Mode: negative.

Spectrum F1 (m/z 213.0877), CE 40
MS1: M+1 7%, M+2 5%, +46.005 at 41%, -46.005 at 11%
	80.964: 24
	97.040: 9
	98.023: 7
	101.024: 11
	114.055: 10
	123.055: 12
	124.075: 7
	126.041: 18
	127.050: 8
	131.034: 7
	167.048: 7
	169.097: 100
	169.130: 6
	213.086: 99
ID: Ion formula C9H13N2O4-; adduct and structure open. Estimated probability 0.98. It comes off at 143 s.
Peak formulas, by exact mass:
  m/z 213.086 C9H13N2O4- precursor
  m/z 169.097 C8H13N2O2- loss of CO2
  m/z 131.034 C5H7O4- loss of C4H6N2
  m/z 127.050 C5H7N2O2- loss of C4H6O2
  m/z 124.075 C7H10NO- loss of C2H3NO3
  m/z 123.055 C6H7N2O- loss of C3H6O3
  m/z 114.055 C5H8NO2- loss of C4H5NO2
  m/z 101.024 C4H5O3-
  m/z 98.023 C4H4NO2-
  m/z 97.040 C4H5N2O-

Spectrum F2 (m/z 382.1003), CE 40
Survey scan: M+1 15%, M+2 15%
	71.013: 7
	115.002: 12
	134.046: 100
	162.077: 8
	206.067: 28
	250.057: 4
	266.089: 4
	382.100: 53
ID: [M-H]- of S-N6-succinyladenosine (C14H17N5O8); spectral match. C1(O)C(CO)OC(n2cnc3c(NC(CC(=O)O)C(=O)O)ncnc32)C1O Stereochemistry is not determined. (Nucleosides, nucleotides, and analogues > Purine nucleosides). It comes off at 143 s.
Peak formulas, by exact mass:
  m/z 382.100 C14H16N5O8- precursor
  m/z 250.057 C9H8N5O4-
  m/z 206.067 C8H8N5O2-
  m/z 162.077 C7H8N5-
  m/z 115.002 C4H3O4-
  m/z 71.013 C3H3O2-

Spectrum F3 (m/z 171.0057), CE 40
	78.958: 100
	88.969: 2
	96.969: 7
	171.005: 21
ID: Likely formula C3H9O6P ([M-H]-, ion C3H8O6P-). Estimated probability 0.97. It comes off at 143 s.
Chance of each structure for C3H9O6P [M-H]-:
  Glycerol 3-phosphate, O=P(O)(O)OCC(O)CO (0.14)
  Glycerol 2-phosphate, O=P(O)(O)OC(CO)CO (0.06)
  1,1-dihydroxypropan-2-yl dihydrogen phosphate, CC(OP(=O)(O)O)C(O)O (0.05)
  other (0.75)
Peak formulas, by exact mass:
  m/z 171.005 C3H8O6P- precursor
  m/z 96.969 H2O4P- loss of C3H6O2
  m/z 78.958 O3P- loss of C3H8O3

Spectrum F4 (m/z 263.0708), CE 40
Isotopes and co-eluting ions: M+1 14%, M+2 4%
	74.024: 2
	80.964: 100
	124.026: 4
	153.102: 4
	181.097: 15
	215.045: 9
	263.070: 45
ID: Likely formula C9H16N2O5S ([M-H]-, ion C9H15N2O5S-). Likely class: Carboxylic acids and derivatives. Estimated probability 0.98. It comes off at 143 s.
Peak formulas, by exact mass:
  m/z 263.070 C9H15N2O5S- precursor
  m/z 181.097 C9H13N2O2- loss of H2O3S
  m/z 80.964 HO3S-

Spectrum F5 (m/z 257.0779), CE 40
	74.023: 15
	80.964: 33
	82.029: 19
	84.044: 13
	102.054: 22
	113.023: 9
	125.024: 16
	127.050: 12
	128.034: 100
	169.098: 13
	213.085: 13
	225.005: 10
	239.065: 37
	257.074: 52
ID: Ion formula C10H13N2O6-; adduct and structure open. Likely class: Carboxylic acids and derivatives. Estimated probability 1.00. It comes off at 143 s.
Peak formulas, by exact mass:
  m/z 257.074 C10H13N2O6- precursor
  m/z 239.065 C10H11N2O5- loss of H2O
  m/z 213.085 C9H13N2O4- loss of CO2
  m/z 169.098 C8H13N2O2- loss of C2O4
  m/z 128.034 C5H6NO3-
  m/z 127.050 C5H7N2O2-
  m/z 125.024 C6H5O3-
  m/z 113.023 C5H5O3-
  m/z 102.054 C4H8NO2-
  m/z 84.044 C4H6NO-
  m/z 82.029 C4H4NO-
  m/z 74.023 C2H4NO2-

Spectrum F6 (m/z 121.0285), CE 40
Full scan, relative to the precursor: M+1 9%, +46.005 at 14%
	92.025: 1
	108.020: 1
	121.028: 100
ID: Likely formula C7H6O2 ([M-H]-, ion C7H5O2-). Estimated probability 0.97. It comes off at 143 s.
Chance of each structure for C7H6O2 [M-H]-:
  4-hydroxybenzaldehyde, O=Cc1ccc(O)cc1 (0.16)
  2-Hydroxybenzaldehyde, O=Cc1ccccc1O (0.14)
  other (0.70)

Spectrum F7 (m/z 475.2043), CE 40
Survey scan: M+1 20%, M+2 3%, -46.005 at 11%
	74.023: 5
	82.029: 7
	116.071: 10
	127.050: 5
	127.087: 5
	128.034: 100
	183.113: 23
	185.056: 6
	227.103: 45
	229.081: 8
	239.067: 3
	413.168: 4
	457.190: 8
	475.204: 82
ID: Ion formula C19H31N4O10-; adduct and structure open. Likely class: Polypeptides. Estimated probability 1.00. It comes off at 144 s.
Peak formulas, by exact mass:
  m/z 475.204 C19H31N4O10- precursor
  m/z 457.190 C19H29N4O9- loss of H2O
  m/z 229.081 C9H13N2O5-
  m/z 227.103 C10H15N2O4-
  m/z 185.056 C7H9N2O4-
  m/z 183.113 C9H15N2O2-
  m/z 128.034 C5H6NO3-
  m/z 127.087 C6H11N2O-
  m/z 127.050 C5H7N2O2-
  m/z 116.071 C5H10NO2-
  m/z 82.029 C4H4NO-
  m/z 74.023 C2H4NO2-

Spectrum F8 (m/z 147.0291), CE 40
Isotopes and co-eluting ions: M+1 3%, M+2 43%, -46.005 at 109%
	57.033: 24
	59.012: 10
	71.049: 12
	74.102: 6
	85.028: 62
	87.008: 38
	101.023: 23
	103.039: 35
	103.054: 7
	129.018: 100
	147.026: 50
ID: Ion formula C5H7O5-; adduct and structure open. Likely class: Fatty Acyls. Estimated probability 1.00. It comes off at 144 s.
Peak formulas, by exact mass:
  m/z 129.018 C5H5O4- loss of H2O
  m/z 103.039 C4H7O3- loss of CO2
  m/z 101.023 C4H5O3- loss of CH2O2
  m/z 87.008 C3H3O3- loss of C2H4O2
  m/z 85.028 C4H5O2- loss of CH2O3
  m/z 59.012 C2H3O2- loss of C3H4O3
  m/z 57.033 C3H5O- loss of C2H2O4

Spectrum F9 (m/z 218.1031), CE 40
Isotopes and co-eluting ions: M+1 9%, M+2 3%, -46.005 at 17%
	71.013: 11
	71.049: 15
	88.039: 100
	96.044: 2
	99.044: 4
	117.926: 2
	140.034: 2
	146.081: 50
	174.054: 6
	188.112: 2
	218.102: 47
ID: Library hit: pantothenic acid; C9H17NO5; [M-H]-; CC(C)(CO)C(O)C(=O)NCCC(=O)O. Class: Organic oxygen compounds / Organooxygen compounds. It comes off at 144 s.
Peak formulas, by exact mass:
  m/z 218.102 C9H16NO5- precursor
  m/z 146.081 C6H12NO3- loss of C3H4O2
  m/z 99.044 C5H7O2-
  m/z 88.039 C3H6NO2-
  m/z 71.049 C4H7O-
  m/z 71.013 C3H3O2-

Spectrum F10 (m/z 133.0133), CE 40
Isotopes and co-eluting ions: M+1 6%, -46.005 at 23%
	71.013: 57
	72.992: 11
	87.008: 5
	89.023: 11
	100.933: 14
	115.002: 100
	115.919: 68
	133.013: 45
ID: Ion formula C4H5O5-; adduct and structure open. Estimated probability 0.92. It comes off at 144 s.
Peak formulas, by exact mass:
  m/z 133.013 C4H5O5- precursor
  m/z 115.002 C4H3O4- loss of H2O
  m/z 89.023 C3H5O3- loss of CO2
  m/z 87.008 C3H3O3- loss of CH2O2
  m/z 72.992 C2HO3- loss of C2H4O2
  m/z 71.013 C3H3O2- loss of CH2O3

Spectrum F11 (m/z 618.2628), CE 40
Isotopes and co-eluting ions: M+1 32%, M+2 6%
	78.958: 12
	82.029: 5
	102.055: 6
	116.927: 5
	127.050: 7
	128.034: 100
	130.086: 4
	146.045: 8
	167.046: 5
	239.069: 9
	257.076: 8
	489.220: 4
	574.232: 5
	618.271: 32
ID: Likely formula C25H41N5O13 ([M-H]-, ion C25H40N5O13-). Likely class: Polypeptides. Estimated probability 0.96. It comes off at 144 s.
Peak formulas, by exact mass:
  m/z 574.232 C23H36N5O12- loss of C2H4O
  m/z 257.076 C10H13N2O6-
  m/z 239.069 C15H11O3-
  m/z 167.046 C7H7N2O3-
  m/z 130.086 C6H12NO2-
  m/z 128.034 C5H6NO3-
  m/z 127.050 C5H7N2O2-
  m/z 102.055 C4H8NO2-
  m/z 82.029 C4H4NO-

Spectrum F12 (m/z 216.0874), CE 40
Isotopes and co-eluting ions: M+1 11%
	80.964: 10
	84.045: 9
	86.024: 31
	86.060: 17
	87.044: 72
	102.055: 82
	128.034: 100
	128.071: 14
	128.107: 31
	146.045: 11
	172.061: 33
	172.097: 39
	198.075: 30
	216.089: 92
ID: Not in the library, but it fragments like Val-Glu (CC(C)C(N)C(=O)NC(CCC(=O)O)C(=O)O) offset by -29.0265 = -CH3N. 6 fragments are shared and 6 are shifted. That gives C9H15NO5 ([M-H]-). Treat the relationship as a lead only. It comes off at 144 s.
Peak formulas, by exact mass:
  m/z 198.075 C9H12NO4- loss of H2O
  m/z 172.097 C8H14NO3- loss of CO2
  m/z 146.045 C5H8NO4- loss of C4H6O
  m/z 128.107 C7H14NO- loss of C2O4
  m/z 128.034 C5H6NO3- loss of C4H8O2
  m/z 102.055 C4H8NO2-
  m/z 87.044 C4H7O2-
  m/z 86.060 C4H8NO-
  m/z 84.045 C4H6NO-

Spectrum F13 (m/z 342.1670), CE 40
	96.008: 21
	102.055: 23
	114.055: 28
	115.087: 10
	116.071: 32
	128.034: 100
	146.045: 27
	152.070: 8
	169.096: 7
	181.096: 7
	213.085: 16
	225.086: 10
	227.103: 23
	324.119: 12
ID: Likely formula C15H25N3O6 ([M-H]-, ion C15H24N3O6-). Estimated probability 0.99. It comes off at 145 s.
Peak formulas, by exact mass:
  m/z 227.103 C10H15N2O4-
  m/z 225.086 C10H13N2O4-
  m/z 213.085 C9H13N2O4-
  m/z 181.096 C9H13N2O2-
  m/z 169.096 C8H13N2O2-
  m/z 152.070 C8H10NO2-
  m/z 146.045 C5H8NO4-
  m/z 128.034 C5H6NO3-
  m/z 116.071 C5H10NO2-
  m/z 115.087 C5H11N2O-
  m/z 114.055 C5H8NO2-
  m/z 102.055 C4H8NO2-
  m/z 96.008 C4H2NO2-

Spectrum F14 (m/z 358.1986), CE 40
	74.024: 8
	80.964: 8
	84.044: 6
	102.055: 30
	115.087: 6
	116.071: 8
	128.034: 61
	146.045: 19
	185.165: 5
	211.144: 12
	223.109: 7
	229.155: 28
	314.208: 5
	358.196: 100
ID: Ion formula C16H28N3O6-; adduct and structure open. Estimated probability 1.00. It comes off at 145 s.
Peak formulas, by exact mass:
  m/z 358.196 C16H28N3O6- precursor
  m/z 314.208 C15H28N3O4- loss of CO2
  m/z 229.155 C11H21N2O3-
  m/z 211.144 C11H19N2O2-
  m/z 185.165 C10H21N2O-
  m/z 146.045 C5H8NO4-
  m/z 128.034 C5H6NO3-
  m/z 116.071 C5H10NO2-
  m/z 115.087 C5H11N2O-
  m/z 102.055 C4H8NO2-
  m/z 84.044 C4H6NO-
  m/z 74.024 C2H4NO2-

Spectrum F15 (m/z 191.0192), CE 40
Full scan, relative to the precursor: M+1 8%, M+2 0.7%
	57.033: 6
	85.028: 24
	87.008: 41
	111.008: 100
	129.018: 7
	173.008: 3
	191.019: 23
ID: Citric acid, C6H8O7, [M-H]-, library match (level 2). SMILES O=C(O)CC(O)(CC(=O)O)C(=O)O. Belongs to Organic acids and derivatives / Carboxylic acids and derivatives. It comes off at 145 s.
Peak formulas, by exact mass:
  m/z 191.019 C6H7O7- precursor
  m/z 173.008 C6H5O6- loss of H2O
  m/z 129.018 C5H5O4- loss of CH2O3
  m/z 111.008 C5H3O3- loss of CH4O4
  m/z 87.008 C3H3O3-
  m/z 85.028 C4H5O2-
  m/z 57.033 C3H5O-

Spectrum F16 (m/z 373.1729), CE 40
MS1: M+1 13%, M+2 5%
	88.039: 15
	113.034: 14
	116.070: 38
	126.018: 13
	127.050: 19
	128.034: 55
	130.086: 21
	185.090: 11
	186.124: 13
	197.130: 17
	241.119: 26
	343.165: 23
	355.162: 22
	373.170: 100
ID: Likely formula C15H26N4O7 ([M-H]-, ion C15H25N4O7-). Likely class: Polypeptides. Estimated probability 0.96. It comes off at 145 s.
Peak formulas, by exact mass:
  m/z 373.170 C15H25N4O7- precursor
  m/z 355.162 C15H23N4O6- loss of H2O
  m/z 197.130 C10H17N2O2-
  m/z 186.124 C8H16N3O2-
  m/z 185.090 C8H13N2O3-
  m/z 130.086 C6H12NO2-
  m/z 128.034 C5H6NO3-
  m/z 127.050 C5H7N2O2-
  m/z 126.018 C5H4NO3-
  m/z 116.070 C5H10NO2-
  m/z 113.034 C4H5N2O2-
  m/z 88.039 C3H6NO2-

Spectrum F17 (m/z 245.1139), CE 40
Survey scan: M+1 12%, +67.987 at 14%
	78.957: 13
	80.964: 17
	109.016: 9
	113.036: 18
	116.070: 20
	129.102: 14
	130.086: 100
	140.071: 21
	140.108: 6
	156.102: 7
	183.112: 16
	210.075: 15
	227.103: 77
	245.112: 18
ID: Likely formula C10H18N2O5 ([M-H]-, ion C10H17N2O5-). Likely class: Carboxylic acids and derivatives. Estimated probability 1.00. It comes off at 146 s.
Chance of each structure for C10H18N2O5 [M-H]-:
  Asp-Ile, CCC(C)C(NC(=O)C(N)CC(=O)O)C(=O)O (0.15)
  other (0.85)
Peak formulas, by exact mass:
  m/z 245.112 C10H17N2O5- precursor
  m/z 227.103 C10H15N2O4- loss of H2O
  m/z 210.075 C10H12NO4- loss of H2O + NH3
  m/z 183.112 C9H15N2O2- loss of CH2O3
  m/z 156.102 C8H14NO2- loss of C2H3NO3
  m/z 140.071 C7H10NO2-
  m/z 130.086 C6H12NO2-
  m/z 129.102 C6H13N2O-
  m/z 116.070 C5H10NO2-
  m/z 113.036 C4H5N2O2-

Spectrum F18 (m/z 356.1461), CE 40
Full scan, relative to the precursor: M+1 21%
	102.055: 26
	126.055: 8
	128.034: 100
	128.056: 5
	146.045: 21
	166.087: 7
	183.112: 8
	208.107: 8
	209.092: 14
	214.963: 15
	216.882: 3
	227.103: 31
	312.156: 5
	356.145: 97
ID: Ion formula C15H22N3O7-; adduct and structure open. Likely class: Polypeptides. Estimated probability 1.00. It comes off at 146 s.
Peak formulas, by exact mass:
  m/z 356.145 C15H22N3O7- precursor
  m/z 312.156 C14H22N3O5- loss of CO2
  m/z 227.103 C10H15N2O4-
  m/z 209.092 C10H13N2O3-
  m/z 208.107 C10H14N3O2-
  m/z 183.112 C9H15N2O2-
  m/z 166.087 C9H12NO2-
  m/z 146.045 C5H8NO4-
  m/z 128.034 C5H6NO3-
  m/z 126.055 C6H8NO2-
  m/z 102.055 C4H8NO2-

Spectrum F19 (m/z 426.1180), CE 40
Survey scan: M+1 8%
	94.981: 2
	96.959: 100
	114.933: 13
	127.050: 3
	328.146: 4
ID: No confident match or formula. It comes off at 146 s.

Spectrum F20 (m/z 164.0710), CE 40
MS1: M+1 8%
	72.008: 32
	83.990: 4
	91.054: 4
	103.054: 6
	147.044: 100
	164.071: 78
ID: Ion formula C9H10NO2-; adduct and structure open. Likely class: Carboxylic acids and derivatives. Estimated probability 1.00. It comes off at 146 s.
Peak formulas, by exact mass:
  m/z 164.071 C9H10NO2- precursor
  m/z 147.044 C9H7O2- loss of NH3
  m/z 103.054 C8H7- loss of CH3NO2
  m/z 91.054 C7H7- loss of C2H3NO2
  m/z 72.008 C2H2NO2- loss of C7H8
